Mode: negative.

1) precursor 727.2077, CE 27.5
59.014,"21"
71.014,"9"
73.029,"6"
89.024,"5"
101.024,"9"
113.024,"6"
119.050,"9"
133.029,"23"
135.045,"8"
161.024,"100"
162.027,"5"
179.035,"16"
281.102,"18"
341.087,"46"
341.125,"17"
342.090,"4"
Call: Best formula C38H29FN8O7 as [M-H]-; not identified further.
Fragment ions: 341.087 C22H12FNO2-• | 135.045 C8H7O2- | 133.029 C8H5O2- | 119.050 C8H7O- | 113.024 C5H5O3- | 101.024 C4H5O3- | 89.024 C3H5O3- | 73.029 C3H5O2- | 71.014 C3H3O2- | 59.014 C2H3O2-

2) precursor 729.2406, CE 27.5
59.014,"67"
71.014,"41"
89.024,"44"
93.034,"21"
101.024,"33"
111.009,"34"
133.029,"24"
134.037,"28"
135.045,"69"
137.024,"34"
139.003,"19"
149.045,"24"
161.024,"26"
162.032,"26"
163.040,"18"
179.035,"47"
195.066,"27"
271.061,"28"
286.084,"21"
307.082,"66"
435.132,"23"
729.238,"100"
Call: Ion formula C36H41O16-; adduct and structure open. Estimated probability 0.99.
Fragment ions: 729.238 C36H41O16- precursor | 435.132 C21H23O10- | 271.061 C15H11O5- | 195.066 C10H11O4- | 179.035 C9H7O4- | 163.040 C9H7O3- | 162.032 C9H6O3-• | 161.024 C9H5O3- | 149.045 C5H9O5- | 137.024 C7H5O3- | 135.045 C8H7O2- | 134.037 C8H6O2-• | 133.029 C8H5O2- | 111.009 C5H3O3- | 101.024 C4H5O3- | 93.034 C6H5O- | 89.024 C3H5O3- | 71.014 C3H3O2- | 59.014 C2H3O2-

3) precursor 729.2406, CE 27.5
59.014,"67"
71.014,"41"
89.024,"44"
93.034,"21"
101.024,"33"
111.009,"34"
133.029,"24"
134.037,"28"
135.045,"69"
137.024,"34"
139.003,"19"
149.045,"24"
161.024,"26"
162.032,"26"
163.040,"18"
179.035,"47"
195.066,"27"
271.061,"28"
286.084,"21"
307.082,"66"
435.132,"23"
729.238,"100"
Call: Ion formula C36H41O16-; adduct and structure open. Estimated probability 0.99.
Fragment ions: 729.238 C36H41O16- precursor | 435.132 C21H23O10- | 271.061 C15H11O5- | 195.066 C10H11O4- | 179.035 C9H7O4- | 163.040 C9H7O3- | 162.032 C9H6O3-• | 161.024 C9H5O3- | 149.045 C5H9O5- | 137.024 C7H5O3- | 135.045 C8H7O2- | 134.037 C8H6O2-• | 133.029 C8H5O2- | 111.009 C5H3O3- | 101.024 C4H5O3- | 93.034 C6H5O- | 89.024 C3H5O3- | 71.014 C3H3O2- | 59.014 C2H3O2-

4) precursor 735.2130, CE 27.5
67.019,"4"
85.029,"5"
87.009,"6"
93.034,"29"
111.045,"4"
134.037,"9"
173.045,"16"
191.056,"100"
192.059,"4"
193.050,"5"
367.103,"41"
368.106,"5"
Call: Ion formula C34H39O18-; adduct and structure open. Likely class: Organooxygen compounds. Estimated probability 1.00.
Fragment ions: 191.056 C7H11O6- | 173.045 C7H9O5- | 111.045 C6H7O2- | 93.034 C6H5O- | 87.009 C3H3O3- | 85.029 C4H5O2-

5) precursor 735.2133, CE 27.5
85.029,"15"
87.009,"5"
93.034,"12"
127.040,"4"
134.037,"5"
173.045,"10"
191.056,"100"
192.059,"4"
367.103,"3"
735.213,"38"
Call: Ion formula C34H39O18-; adduct and structure open. Estimated probability 1.00.
Fragment ions: 735.213 C34H39O18- precursor | 191.056 C7H11O6- | 173.045 C7H9O5- | 93.034 C6H5O- | 87.009 C3H3O3- | 85.029 C4H5O2-
Chance of each structure for C17H20O9 [2M-H]-: 3-O-Feruloylquinic acid, COc1cc(C=CC(=O)OC2CC(O)(C(=O)O)CC(O)C2O)ccc1O 30% | 4-Feruloylquinic acid, COc1cc(C=CC(=O)OC2C(O)CC(O)(C(=O)O)CC2O)ccc1O 18% | something else 52%

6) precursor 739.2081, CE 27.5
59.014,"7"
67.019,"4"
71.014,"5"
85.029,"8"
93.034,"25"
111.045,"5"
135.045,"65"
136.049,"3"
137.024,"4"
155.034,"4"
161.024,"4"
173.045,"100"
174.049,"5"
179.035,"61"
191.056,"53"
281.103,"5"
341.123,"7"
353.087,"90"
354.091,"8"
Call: Ion formula C33H39O19-; adduct and structure open. Estimated probability 0.92.
Fragment ions: 191.056 C7H11O6- | 179.035 C9H7O4- | 173.045 C7H9O5- | 137.024 C7H5O3- | 135.045 C8H7O2- | 111.045 C6H7O2- | 93.034 C6H5O- | 85.029 C4H5O2- | 71.014 C3H3O2- | 59.014 C2H3O2-

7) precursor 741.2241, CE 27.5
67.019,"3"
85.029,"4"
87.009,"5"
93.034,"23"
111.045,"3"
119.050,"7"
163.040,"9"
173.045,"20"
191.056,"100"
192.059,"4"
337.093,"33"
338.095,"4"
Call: Ion formula C33H41O19-; adduct and structure open. Estimated probability 0.95.
Fragment ions: 337.093 C16H17O8- | 191.056 C7H11O6- | 173.045 C7H9O5- | 163.040 C9H7O3- | 119.050 C8H7O- | 93.034 C6H5O- | 87.009 C3H3O3-

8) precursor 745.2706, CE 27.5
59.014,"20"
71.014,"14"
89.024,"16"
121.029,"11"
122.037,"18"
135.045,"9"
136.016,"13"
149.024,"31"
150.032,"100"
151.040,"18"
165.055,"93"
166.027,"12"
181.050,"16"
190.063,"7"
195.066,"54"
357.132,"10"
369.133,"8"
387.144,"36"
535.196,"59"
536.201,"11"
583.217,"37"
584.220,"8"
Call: Likely formula C37H46O16 ([M-H]-, ion C37H45O16-). Estimated probability 0.99.
Fragment ions: 195.066 C10H11O4- | 181.050 C9H9O4- | 166.027 C8H6O4-• | 165.055 C9H9O3- | 151.040 C8H7O3- | 150.032 C8H6O3-• | 149.024 C8H5O3- | 136.016 C7H4O3-• | 135.045 C8H7O2- | 122.037 C7H6O2-• | 121.029 C7H5O2- | 89.024 C3H5O3- | 71.014 C3H3O2- | 59.014 C2H3O2-

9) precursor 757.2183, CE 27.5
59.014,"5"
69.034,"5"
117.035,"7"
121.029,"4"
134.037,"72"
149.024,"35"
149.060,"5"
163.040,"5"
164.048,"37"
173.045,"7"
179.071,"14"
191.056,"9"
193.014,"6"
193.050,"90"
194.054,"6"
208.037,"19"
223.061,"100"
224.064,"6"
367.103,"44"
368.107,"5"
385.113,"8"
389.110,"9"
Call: Formula only (level 4): C39H31FN8O8, [M-H]-.
Fragment ions: 385.113 C13H17N6O8- | 191.056 C7H11O6- | 173.045 C7H9O5- | 163.040 C9H7O3- | 121.029 C7H5O2- | 117.035 C8H5O- | 69.034 C4H5O- | 59.014 C2H3O2-

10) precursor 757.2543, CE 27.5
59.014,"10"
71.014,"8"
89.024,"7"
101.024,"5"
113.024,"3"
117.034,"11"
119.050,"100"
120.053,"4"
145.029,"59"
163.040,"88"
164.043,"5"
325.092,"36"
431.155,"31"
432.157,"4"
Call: Ion formula C34H45O19-; adduct and structure open. Estimated probability 0.99.
Fragment ions: 163.040 C9H7O3- | 145.029 C9H5O2- | 119.050 C8H7O- | 117.034 C8H5O- | 101.024 C4H5O3- | 89.024 C3H5O3- | 71.014 C3H3O2- | 59.014 C2H3O2-

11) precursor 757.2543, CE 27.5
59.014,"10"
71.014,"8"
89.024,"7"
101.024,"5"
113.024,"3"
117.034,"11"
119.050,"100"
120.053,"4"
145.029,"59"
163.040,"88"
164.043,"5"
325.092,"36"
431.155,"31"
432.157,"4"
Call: Ion formula C34H45O19-; adduct and structure open. Estimated probability 0.99.
Fragment ions: 163.040 C9H7O3- | 145.029 C9H5O2- | 119.050 C8H7O- | 117.034 C8H5O- | 101.024 C4H5O3- | 89.024 C3H5O3- | 71.014 C3H3O2- | 59.014 C2H3O2-

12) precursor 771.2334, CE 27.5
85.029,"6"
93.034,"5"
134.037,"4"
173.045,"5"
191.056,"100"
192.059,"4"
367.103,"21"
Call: Ion formula C34H43O20-; adduct and structure open. Estimated probability 0.98.
Fragment ions: 191.056 C7H11O6- | 173.045 C7H9O5- | 93.034 C6H5O- | 85.029 C4H5O2-

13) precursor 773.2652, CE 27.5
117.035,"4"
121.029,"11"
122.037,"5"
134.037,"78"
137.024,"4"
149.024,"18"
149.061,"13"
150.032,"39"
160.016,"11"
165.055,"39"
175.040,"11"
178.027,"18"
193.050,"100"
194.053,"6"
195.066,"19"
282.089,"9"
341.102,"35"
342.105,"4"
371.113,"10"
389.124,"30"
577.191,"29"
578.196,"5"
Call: Likely formula C38H46O17 ([M-H]-, ion C38H45O17-). Estimated probability 0.95.
Fragment ions: 195.066 C10H11O4- | 193.050 C10H9O4- | 178.027 C9H6O4-• | 175.040 C10H7O3- | 165.055 C9H9O3- | 150.032 C8H6O3-• | 149.061 C9H9O2- | 149.024 C8H5O3- | 137.024 C7H5O3- | 134.037 C8H6O2-• | 121.029 C7H5O2- | 117.035 C8H5O-

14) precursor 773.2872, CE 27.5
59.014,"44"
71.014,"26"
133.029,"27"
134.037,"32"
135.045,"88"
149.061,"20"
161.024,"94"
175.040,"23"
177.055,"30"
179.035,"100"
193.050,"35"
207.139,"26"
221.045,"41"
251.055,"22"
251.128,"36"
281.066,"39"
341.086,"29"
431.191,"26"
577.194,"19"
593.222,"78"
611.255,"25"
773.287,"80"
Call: Ion formula C35H49O19-; adduct and structure open. Estimated probability 0.95.
Fragment ions: 773.287 C35H49O19- precursor | 611.255 C26H43O16- | 577.194 C28H33O13- | 221.045 C11H9O5- | 207.139 C13H19O2- | 193.050 C10H9O4- | 179.035 C9H7O4- | 177.055 C10H9O3- | 175.040 C10H7O3- | 161.024 C9H5O3- | 149.061 C9H9O2- | 135.045 C8H7O2- | 134.037 C8H6O2-• | 133.029 C8H5O2- | 71.014 C3H3O2- | 59.014 C2H3O2-

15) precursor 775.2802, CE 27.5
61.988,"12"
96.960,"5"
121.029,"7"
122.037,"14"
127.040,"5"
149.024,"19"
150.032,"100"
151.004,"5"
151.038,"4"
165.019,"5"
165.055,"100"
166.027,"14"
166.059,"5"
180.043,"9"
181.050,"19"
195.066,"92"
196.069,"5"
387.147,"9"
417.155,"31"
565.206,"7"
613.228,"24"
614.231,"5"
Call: Ion formula C38H47O17-; adduct and structure open. Estimated probability 1.00.
Fragment ions: 195.066 C10H11O4- | 181.050 C9H9O4- | 166.027 C8H6O4-• | 165.055 C9H9O3- | 165.019 C8H5O4- | 150.032 C8H6O3-• | 149.024 C8H5O3- | 127.040 C6H7O3- | 122.037 C7H6O2-• | 121.029 C7H5O2-

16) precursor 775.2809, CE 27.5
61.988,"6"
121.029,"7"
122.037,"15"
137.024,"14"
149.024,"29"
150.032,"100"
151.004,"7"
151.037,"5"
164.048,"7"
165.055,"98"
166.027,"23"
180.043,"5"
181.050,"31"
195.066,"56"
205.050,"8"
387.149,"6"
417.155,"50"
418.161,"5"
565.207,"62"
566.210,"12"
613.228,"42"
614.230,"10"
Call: Likely formula C38H48O17 ([M-H]-, ion C38H47O17-). Likely class: Lignan glycosides. Estimated probability 0.99.
Fragment ions: 195.066 C10H11O4- | 181.050 C9H9O4- | 166.027 C8H6O4-• | 165.055 C9H9O3- | 150.032 C8H6O3-• | 149.024 C8H5O3- | 137.024 C7H5O3- | 122.037 C7H6O2-• | 121.029 C7H5O2-

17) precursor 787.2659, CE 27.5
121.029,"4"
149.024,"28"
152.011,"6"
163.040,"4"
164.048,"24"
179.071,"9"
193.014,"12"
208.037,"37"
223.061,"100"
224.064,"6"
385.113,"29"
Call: Ion formula C35H47O20-; adduct and structure open. Estimated probability 0.94.
Fragment ions: 223.061 C11H11O5- | 208.037 C10H8O5-• | 193.014 C9H5O5- | 179.071 C10H11O3- | 164.048 C9H8O3-• | 163.040 C9H7O3- | 149.024 C8H5O3-

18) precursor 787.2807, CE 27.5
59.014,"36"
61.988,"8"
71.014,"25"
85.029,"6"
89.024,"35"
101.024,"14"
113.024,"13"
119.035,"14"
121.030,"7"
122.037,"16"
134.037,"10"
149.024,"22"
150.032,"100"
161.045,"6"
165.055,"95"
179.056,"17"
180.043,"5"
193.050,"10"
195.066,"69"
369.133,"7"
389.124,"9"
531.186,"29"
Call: Likely formula C39H48O17 ([M-H]-, ion C39H47O17-). Estimated probability 0.96.
Fragment ions: 195.066 C10H11O4- | 193.050 C10H9O4- | 179.056 C6H11O6- | 165.055 C9H9O3- | 161.045 C6H9O5- | 150.032 C8H6O3-• | 149.024 C8H5O3- | 122.037 C7H6O2-• | 121.030 C7H5O2- | 119.035 C4H7O4- | 113.024 C5H5O3- | 101.024 C4H5O3- | 89.024 C3H5O3- | 85.029 C4H5O2- | 71.014 C3H3O2- | 59.014 C2H3O2-

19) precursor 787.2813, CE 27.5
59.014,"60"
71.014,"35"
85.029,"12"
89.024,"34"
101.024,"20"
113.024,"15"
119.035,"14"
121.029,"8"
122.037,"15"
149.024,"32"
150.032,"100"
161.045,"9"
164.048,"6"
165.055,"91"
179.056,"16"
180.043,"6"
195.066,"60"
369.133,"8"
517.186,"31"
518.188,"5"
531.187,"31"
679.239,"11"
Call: Likely formula C39H48O17 ([M-H]-, ion C39H47O17-). Estimated probability 0.97.
Fragment ions: 531.187 C27H31O11- | 195.066 C10H11O4- | 179.056 C6H11O6- | 165.055 C9H9O3- | 161.045 C6H9O5- | 150.032 C8H6O3-• | 149.024 C8H5O3- | 122.037 C7H6O2-• | 121.029 C7H5O2- | 119.035 C4H7O4- | 113.024 C5H5O3- | 101.024 C4H5O3- | 89.024 C3H5O3- | 85.029 C4H5O2- | 71.014 C3H3O2- | 59.014 C2H3O2-

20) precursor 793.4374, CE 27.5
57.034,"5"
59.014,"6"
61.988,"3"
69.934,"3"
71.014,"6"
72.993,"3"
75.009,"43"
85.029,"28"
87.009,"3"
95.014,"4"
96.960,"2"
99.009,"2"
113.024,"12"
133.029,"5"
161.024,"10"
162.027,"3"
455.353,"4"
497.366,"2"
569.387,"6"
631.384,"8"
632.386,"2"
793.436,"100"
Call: Tentative: Wedelin (C42H66O14, [M-H]-), CC1(C)CCC2(C(=O)OC3OC(CO)C(O)C(O)C3O)CCC3(C)C(=CCC4C5(C)CCC(OC6OC(C(=O)O)C(O)C(O)C6O)C(C)(C)C5CCC43C)C2C1, or a close isomer. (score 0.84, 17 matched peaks).
Fragment ions: 793.436 C42H65O14- precursor | 569.387 C35H53O6- | 497.366 C32H49O4- | 455.353 C30H47O3- | 113.024 C5H5O3- | 99.009 C4H3O3- | 95.014 C5H3O2- | 87.009 C3H3O3- | 85.029 C4H5O2- | 75.009 C2H3O3- | 72.993 C2HO3- | 71.014 C3H3O2- | 59.014 C2H3O2- | 57.034 C3H5O-

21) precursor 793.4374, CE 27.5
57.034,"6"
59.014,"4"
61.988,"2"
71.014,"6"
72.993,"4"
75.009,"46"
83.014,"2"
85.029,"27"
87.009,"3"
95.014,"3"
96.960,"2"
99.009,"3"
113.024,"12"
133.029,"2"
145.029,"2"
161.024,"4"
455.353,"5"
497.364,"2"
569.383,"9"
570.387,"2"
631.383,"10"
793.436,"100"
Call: C42H66O14, seen as [M-H]-. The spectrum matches Wedelin, CC1(C)CCC2(C(=O)OC3OC(CO)C(O)C(O)C3O)CCC3(C)C(=CCC4C5(C)CCC(OC6OC(C(=O)O)C(O)C(O)C6O)C(C)(C)C5CCC43C)C2C1 (MSI level 2). Regioisomers cannot be ruled out by MS2. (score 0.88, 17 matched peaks).
Fragment ions: 793.436 C42H65O14- precursor | 497.364 C32H49O4- | 455.353 C30H47O3- | 113.024 C5H5O3- | 99.009 C4H3O3- | 95.014 C5H3O2- | 87.009 C3H3O3- | 85.029 C4H5O2- | 83.014 C4H3O2- | 75.009 C2H3O3- | 72.993 C2HO3- | 71.014 C3H3O2- | 59.014 C2H3O2- | 57.034 C3H5O-

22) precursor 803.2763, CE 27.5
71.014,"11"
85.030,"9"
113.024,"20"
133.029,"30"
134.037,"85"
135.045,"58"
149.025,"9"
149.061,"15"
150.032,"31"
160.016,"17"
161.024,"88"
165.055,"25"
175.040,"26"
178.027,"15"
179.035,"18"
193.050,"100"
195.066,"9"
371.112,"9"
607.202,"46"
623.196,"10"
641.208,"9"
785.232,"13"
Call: Likely formula C39H48O18 ([M-H]-, ion C39H47O18-). Estimated probability 0.97.
Fragment ions: 641.208 C29H37O16- | 195.066 C10H11O4- | 193.050 C10H9O4- | 179.035 C9H7O4- | 178.027 C9H6O4-• | 175.040 C10H7O3- | 165.055 C9H9O3- | 161.024 C9H5O3- | 150.032 C8H6O3-• | 149.061 C9H9O2- | 149.025 C8H5O3- | 135.045 C8H7O2- | 134.037 C8H6O2-• | 133.029 C8H5O2- | 113.024 C5H5O3- | 85.030 C4H5O2- | 71.014 C3H3O2-

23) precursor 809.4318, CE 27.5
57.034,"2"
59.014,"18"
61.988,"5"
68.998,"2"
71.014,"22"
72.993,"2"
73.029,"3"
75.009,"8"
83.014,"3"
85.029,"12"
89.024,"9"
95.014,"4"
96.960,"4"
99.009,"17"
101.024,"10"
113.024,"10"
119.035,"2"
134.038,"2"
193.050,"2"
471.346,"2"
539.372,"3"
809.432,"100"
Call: Ion formula C42H65O15-; adduct and structure open. Estimated probability 1.00.
Fragment ions: 809.432 C42H65O15- precursor | 193.050 C10H9O4- | 119.035 C4H7O4- | 113.024 C5H5O3- | 101.024 C4H5O3- | 99.009 C4H3O3- | 95.014 C5H3O2- | 89.024 C3H5O3- | 85.029 C4H5O2- | 83.014 C4H3O2- | 75.009 C2H3O3- | 73.029 C3H5O2- | 72.993 C2HO3- | 71.014 C3H3O2- | 68.998 C3HO2- | 59.014 C2H3O2- | 57.034 C3H5O-

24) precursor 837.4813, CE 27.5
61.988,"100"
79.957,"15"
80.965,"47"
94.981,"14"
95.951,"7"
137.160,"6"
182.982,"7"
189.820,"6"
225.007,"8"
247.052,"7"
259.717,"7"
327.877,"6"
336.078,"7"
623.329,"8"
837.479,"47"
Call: sulfoquinovosyldiacylglycerol; SQDG 36:6; C45H74O12S; [M-H]-.
Fragment ions: 837.479 C45H73O12S- precursor | 623.329 C33H51O9S- | 225.007 C6H9O7S- | 94.981 CH3O3S- | 80.965 HO3S-

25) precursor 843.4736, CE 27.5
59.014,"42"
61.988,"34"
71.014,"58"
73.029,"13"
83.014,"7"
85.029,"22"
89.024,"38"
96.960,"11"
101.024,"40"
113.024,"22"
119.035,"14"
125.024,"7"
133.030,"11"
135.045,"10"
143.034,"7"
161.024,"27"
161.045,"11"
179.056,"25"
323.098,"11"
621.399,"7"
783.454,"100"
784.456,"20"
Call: Ion formula C43H71O16-; adduct and structure open. Estimated probability 1.00.
Fragment ions: 783.454 C41H67O14- | 179.056 C6H11O6- | 161.024 C9H5O3- | 143.034 C6H7O4- | 135.045 C8H7O2- | 133.030 C8H5O2- | 125.024 C6H5O3- | 119.035 C4H7O4- | 113.024 C5H5O3- | 101.024 C4H5O3- | 89.024 C3H5O3- | 85.029 C4H5O2- | 83.014 C4H3O2- | 73.029 C3H5O2- | 71.014 C3H3O2- | 59.014 C2H3O2-

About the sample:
Species named by the depositors: Osmanthus fragrans
Acquired on: Q Exactive
Data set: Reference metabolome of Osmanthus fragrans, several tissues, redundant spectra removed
